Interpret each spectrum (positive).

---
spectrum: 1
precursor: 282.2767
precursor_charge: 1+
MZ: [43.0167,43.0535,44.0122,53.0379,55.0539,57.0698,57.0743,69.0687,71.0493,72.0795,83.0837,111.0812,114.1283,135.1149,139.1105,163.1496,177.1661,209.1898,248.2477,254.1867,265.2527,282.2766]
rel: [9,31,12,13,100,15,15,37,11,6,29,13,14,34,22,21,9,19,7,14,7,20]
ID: Composition C18H36NO+; not identified further. Eluted at 18.2 min. Collision energy 20.
Peak assignments: m/z 43.0167 C2H3O+ | m/z 43.0535 C3H7+ | m/z 44.0122 CH2NO+ | m/z 53.0379 C4H5+ | m/z 55.0539 C4H7+ | m/z 57.0698 C4H9+ | m/z 69.0687 C5H9+ | m/z 71.0493 C4H7O+ | m/z 72.0795 C4H10N+ | m/z 135.1149 C10H15+ | m/z 139.1105 C9H15O+ | m/z 282.2766 precursor

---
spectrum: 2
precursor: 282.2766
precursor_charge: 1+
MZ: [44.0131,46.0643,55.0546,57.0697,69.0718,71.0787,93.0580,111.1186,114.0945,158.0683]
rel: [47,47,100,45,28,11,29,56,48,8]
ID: Composition C18H36NO+; not identified further. Eluted at 18.3 min. Collision energy 20.
Peak assignments: m/z 44.0131 CH2NO+ | m/z 46.0643 C2H8N+ | m/z 55.0546 C4H7+ | m/z 57.0697 C4H9+

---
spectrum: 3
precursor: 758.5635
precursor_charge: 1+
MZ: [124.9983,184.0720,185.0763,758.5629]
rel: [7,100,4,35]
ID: [M+H]+ of PC 34:2, C42H80NO8P (rule-based lipid annotation). Sum composition; the individual chains are not resolved. Eluted at 18.2 min. Collision energy 20.
Peak assignments: m/z 124.9983 C2H6O4P+ | m/z 184.0720 C5H15NO4P+ | m/z 758.5629 precursor

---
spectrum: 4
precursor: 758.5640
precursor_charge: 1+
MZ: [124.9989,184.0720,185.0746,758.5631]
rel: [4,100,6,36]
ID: phosphatidylcholine; PC 34:2; C42H80NO8P; [M+H]+. Eluted at 18.4 min. Collision energy 20.
Peak assignments: m/z 184.0720 C5H15NO4P+ | m/z 758.5631 precursor

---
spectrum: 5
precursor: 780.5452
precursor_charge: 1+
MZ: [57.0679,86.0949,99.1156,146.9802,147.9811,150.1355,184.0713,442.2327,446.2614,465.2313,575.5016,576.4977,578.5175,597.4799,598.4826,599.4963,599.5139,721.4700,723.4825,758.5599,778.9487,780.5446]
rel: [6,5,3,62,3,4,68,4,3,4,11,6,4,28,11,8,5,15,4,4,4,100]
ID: Composition C42H80NNaO8P+; not identified further. Likely class: Glycerophospholipids. This ion alone may not settle the call. Eluted at 18.4 min. Collision energy 20.
Peak assignments: m/z 86.0949 C5H12N+ | m/z 99.1156 C7H15+ | m/z 146.9802 C2H5NaO4P+ | m/z 442.2327 C22H37NO6P+ | m/z 446.2614 C20H42NNaO6P+ | m/z 575.5016 C40H65NO+• | m/z 599.4963 C37H68NaO4+ | m/z 780.5446 precursor

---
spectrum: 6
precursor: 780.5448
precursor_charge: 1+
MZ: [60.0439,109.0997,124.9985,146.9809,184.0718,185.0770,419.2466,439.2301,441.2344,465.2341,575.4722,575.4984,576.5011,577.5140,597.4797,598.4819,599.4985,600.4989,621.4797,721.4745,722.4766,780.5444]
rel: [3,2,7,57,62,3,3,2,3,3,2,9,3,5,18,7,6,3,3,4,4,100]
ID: Composition C42H80NNaO8P+; not identified further. This ion alone may not settle the call. Eluted at 18.2 min. Collision energy 20.
Peak assignments: m/z 60.0439 C2H6NO+ | m/z 109.0997 C8H13+ | m/z 146.9809 C2H5NaO4P+ | m/z 441.2344 C21H39NaO6P+ | m/z 465.2341 C23H39NaO6P+ | m/z 721.4745 C39H71NaO8P+ | m/z 780.5444 precursor

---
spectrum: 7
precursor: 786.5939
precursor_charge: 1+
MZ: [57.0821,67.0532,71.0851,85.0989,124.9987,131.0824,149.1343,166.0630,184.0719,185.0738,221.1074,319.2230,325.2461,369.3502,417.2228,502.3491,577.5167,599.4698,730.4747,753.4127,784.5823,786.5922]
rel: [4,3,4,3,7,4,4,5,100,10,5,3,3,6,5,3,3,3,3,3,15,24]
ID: Level 3: PC 36:2 | C44H84NO8P | [M+H]+. Eluted at 18.5 min. Collision energy 20.
Peak assignments: m/z 124.9987 C2H6O4P+ | m/z 166.0630 C12H8N+ | m/z 184.0719 C5H15NO4P+ | m/z 786.5922 precursor

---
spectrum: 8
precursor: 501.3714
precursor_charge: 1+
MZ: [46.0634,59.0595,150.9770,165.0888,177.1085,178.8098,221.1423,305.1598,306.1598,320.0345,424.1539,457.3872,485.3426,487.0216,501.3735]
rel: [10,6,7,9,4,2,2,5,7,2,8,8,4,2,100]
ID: Not annotated. Eluted at 18.2 min. Collision energy 20.

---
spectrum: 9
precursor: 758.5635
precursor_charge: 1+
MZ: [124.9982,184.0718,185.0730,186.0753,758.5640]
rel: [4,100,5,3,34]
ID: Level 3: PC 34:2 | C42H80NO8P | [M+H]+. Only the total of carbons and double bonds is known. Eluted at 18.4 min. Collision energy 20.
Peak assignments: m/z 124.9982 C2H6O4P+ | m/z 184.0718 C5H15NO4P+ | m/z 758.5640 precursor

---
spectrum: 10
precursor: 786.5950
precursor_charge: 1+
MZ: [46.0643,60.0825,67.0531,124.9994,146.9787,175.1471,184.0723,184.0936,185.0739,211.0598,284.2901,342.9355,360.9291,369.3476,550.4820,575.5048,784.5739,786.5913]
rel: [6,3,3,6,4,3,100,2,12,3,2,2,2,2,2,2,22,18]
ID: Composition C44H85NO8P+; not identified further. Eluted at 18.4 min. Collision energy 20.
Peak assignments: m/z 46.0643 C2H8N+ | m/z 124.9994 C2H6O4P+ | m/z 184.0723 C5H15NO4P+ | m/z 786.5913 precursor

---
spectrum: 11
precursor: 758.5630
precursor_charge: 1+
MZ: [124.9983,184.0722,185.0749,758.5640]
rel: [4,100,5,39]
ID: Fragments are those of a phosphatidylcholine. Mass fits PC 34:2, C42H80NO8P, as [M+H]+. Eluted at 18.4 min. Collision energy 20.
Peak assignments: m/z 124.9983 C2H6O4P+ | m/z 184.0722 C5H15NO4P+ | m/z 758.5640 precursor

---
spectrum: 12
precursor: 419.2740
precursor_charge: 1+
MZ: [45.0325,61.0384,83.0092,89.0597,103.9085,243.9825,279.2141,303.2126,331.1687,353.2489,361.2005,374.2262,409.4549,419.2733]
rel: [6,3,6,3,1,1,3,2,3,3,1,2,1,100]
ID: Not annotated. Eluted at 18.3 min. Collision energy 20.

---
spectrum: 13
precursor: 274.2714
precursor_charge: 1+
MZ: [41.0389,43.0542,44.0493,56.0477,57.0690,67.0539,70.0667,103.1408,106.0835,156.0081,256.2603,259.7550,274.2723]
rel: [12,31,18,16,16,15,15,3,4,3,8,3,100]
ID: Composition C16H36NO2+; not identified further. Eluted at 18.2 min. Collision energy 20.
Structure candidates, most likely first: Lauryldiethanolamine, CCCCCCCCCCCCN(CCO)CCO as [M+H]+, p=18% | Ethyl myristate, CCCCCCCCCCCCCC(=O)OCC as [M+NH4]+, p=7% | something else, p=75%
Peak assignments: m/z 41.0389 C3H5+ | m/z 43.0542 C3H7+ | m/z 44.0493 C2H6N+ | m/z 57.0690 C4H9+ | m/z 67.0539 C5H7+ | m/z 274.2723 precursor

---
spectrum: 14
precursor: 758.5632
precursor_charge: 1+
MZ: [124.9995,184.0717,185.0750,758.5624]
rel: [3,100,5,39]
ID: Fragments are those of a phosphatidylcholine. Mass fits PC 34:2, C42H80NO8P, as [M+H]+. Only the total of carbons and double bonds is known. Eluted at 18.2 min. Collision energy 20.
Peak assignments: m/z 184.0717 C5H15NO4P+ | m/z 758.5624 precursor

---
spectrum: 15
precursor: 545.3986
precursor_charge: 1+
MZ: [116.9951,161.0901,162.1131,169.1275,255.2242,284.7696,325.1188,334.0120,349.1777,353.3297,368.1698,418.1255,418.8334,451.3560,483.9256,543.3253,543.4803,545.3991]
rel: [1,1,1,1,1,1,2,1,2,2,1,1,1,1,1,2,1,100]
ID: Not annotated. Eluted at 18.3 min. Collision energy 20.

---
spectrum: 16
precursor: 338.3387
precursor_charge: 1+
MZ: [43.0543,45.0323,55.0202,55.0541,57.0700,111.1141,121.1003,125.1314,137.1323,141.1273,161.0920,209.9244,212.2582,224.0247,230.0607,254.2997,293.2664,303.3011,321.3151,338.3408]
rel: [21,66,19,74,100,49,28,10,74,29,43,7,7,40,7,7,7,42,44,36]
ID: Composition C22H44NO+; not identified further. Eluted at 18.3 min. Collision energy 20.
Peak assignments: m/z 43.0543 C3H7+ | m/z 45.0323 C2H5O+ | m/z 55.0541 C4H7+ | m/z 57.0700 C4H9+ | m/z 121.1003 C9H13+ | m/z 125.1314 C9H17+ | m/z 137.1323 C10H17+ | m/z 141.1273 C9H17O+ | m/z 338.3408 precursor

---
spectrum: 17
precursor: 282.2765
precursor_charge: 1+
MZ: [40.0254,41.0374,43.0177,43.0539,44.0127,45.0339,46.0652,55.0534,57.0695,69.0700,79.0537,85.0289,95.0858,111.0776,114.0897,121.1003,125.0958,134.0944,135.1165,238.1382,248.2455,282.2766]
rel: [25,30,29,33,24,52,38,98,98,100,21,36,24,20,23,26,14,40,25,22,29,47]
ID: Composition C18H36NO+; not identified further. Eluted at 18.2 min. Collision energy 20.
Peak assignments: m/z 41.0374 C3H5+ | m/z 43.0177 C2H3O+ | m/z 43.0539 C3H7+ | m/z 44.0127 CH2NO+ | m/z 45.0339 C2H5O+ | m/z 46.0652 C2H8N+ | m/z 55.0534 C4H7+ | m/z 57.0695 C4H9+ | m/z 69.0700 C5H9+ | m/z 79.0537 C6H7+ | m/z 95.0858 C7H11+ | m/z 114.0897 C6H12NO+ | m/z 121.1003 C9H13+ | m/z 125.0958 C8H13O+ | m/z 135.1165 C10H15+ | m/z 282.2766 precursor

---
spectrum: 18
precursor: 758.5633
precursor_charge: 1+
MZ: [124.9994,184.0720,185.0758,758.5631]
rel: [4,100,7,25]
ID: phosphatidylcholine; PC 34:2; C42H80NO8P; [M+H]+. Eluted at 18.2 min. Collision energy 20.
Peak assignments: m/z 184.0720 C5H15NO4P+ | m/z 758.5631 precursor

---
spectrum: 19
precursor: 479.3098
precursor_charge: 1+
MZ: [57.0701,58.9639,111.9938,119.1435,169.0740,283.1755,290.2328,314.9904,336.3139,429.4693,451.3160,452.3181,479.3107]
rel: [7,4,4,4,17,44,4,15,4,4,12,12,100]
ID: No annotation. Eluted at 18.2 min. Collision energy 20.

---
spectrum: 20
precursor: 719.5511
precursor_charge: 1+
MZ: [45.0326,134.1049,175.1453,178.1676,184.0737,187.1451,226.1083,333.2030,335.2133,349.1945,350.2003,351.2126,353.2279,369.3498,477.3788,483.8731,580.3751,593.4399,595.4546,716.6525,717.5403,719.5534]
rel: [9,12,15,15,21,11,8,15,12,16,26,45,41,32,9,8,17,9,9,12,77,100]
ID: Unassigned. Eluted at 18.5 min. Collision energy 20.

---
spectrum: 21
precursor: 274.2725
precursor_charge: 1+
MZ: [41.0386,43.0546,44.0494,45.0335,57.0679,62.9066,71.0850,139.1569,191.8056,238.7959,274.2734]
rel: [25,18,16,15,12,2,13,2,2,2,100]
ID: Composition C16H36NO2+; not identified further. Eluted at 18.3 min. Collision energy 20.
Structure candidates, most likely first: Lauryldiethanolamine, CCCCCCCCCCCCN(CCO)CCO as [M+H]+, p=25% | bis(2-hydroxyethyl)-methyl-undecylazanium, CCCCCCCCCCC[N+](C)(CCO)CCO as [M]+, p=9% | Palmitic acid, CCCCCCCCCCCCCCCC(=O)O as [M+NH4]+, p=5% | dihexyl-bis(2-hydroxyethyl)azanium, CCCCCC[N+](CCO)(CCO)CCCCCC as [M]+, p=4% | CCCCCCCCCCCC[N+](C)(CO)CCO as [M]+ (in silico), p=3% | something else, p=54%
Peak assignments: m/z 41.0386 C3H5+ | m/z 43.0546 C3H7+ | m/z 44.0494 C2H6N+ | m/z 45.0335 C2H5O+ | m/z 71.0850 C5H11+ | m/z 274.2734 precursor

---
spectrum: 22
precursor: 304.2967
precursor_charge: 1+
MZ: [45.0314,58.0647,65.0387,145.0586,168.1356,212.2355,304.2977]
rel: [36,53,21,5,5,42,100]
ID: Benzododecinium, CCCCCCCCCCCC[N+](C)(C)Cc1ccccc1 or a close isomer (C21H38N, [M]+). Likely class: Benzene and substituted derivatives. Eluted at 18.4 min. Collision energy 20.
Structure candidates for C21H38N [M]+, most likely first: Benzododecinium, CCCCCCCCCCCC[N+](C)(C)Cc1ccccc1, p=93% | something else, p=7%
Peak assignments: m/z 58.0647 C3H8N+ | m/z 65.0387 C5H5+ | m/z 212.2355 C14H30N+ | m/z 304.2977 precursor

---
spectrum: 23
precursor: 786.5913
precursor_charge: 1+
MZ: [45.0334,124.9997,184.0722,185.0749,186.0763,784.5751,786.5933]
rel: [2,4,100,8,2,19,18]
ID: Lipid: PC 36:2 (C44H84NO8P, [M+H]+). Eluted at 18.2 min. Collision energy 20.
Peak assignments: m/z 184.0722 C5H15NO4P+ | m/z 786.5933 precursor

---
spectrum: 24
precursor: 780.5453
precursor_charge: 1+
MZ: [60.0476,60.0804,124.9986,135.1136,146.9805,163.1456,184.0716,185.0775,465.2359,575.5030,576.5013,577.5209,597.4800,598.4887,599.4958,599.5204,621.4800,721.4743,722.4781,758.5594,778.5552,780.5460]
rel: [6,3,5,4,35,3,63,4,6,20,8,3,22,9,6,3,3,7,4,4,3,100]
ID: Composition C42H80NNaO8P+; not identified further. Likely class: Glycerophospholipids. This ion alone may not settle the call. Eluted at 18.4 min. Collision energy 20.
Peak assignments: m/z 60.0804 C3H10N+ | m/z 146.9805 C2H5NaO4P+ | m/z 575.5030 C40H65NO+• | m/z 598.4887 C33H70NNaO4P+ | m/z 599.4958 C37H68NaO4+ | m/z 721.4743 C39H71NaO8P+ | m/z 780.5460 precursor

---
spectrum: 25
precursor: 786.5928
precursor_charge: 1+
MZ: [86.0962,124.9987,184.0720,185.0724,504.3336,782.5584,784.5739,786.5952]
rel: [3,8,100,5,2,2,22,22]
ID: [M+H]+ of PC 36:2, C44H84NO8P (rule-based lipid annotation). Eluted at 18.2 min. Collision energy 20.
Peak assignments: m/z 124.9987 C2H6O4P+ | m/z 184.0720 C5H15NO4P+ | m/z 786.5952 precursor

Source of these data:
Organism: Homo sapiens
MS platform: Bruker TIMS tof MS
Sample metadata: extract: FASP residue (concentrate); material: urine; chromatography: Reversed phase; Bruker Intensity Solo 1.8 C18-2 (2.1 × 100 mm 1.8 μm 90 Å)
Data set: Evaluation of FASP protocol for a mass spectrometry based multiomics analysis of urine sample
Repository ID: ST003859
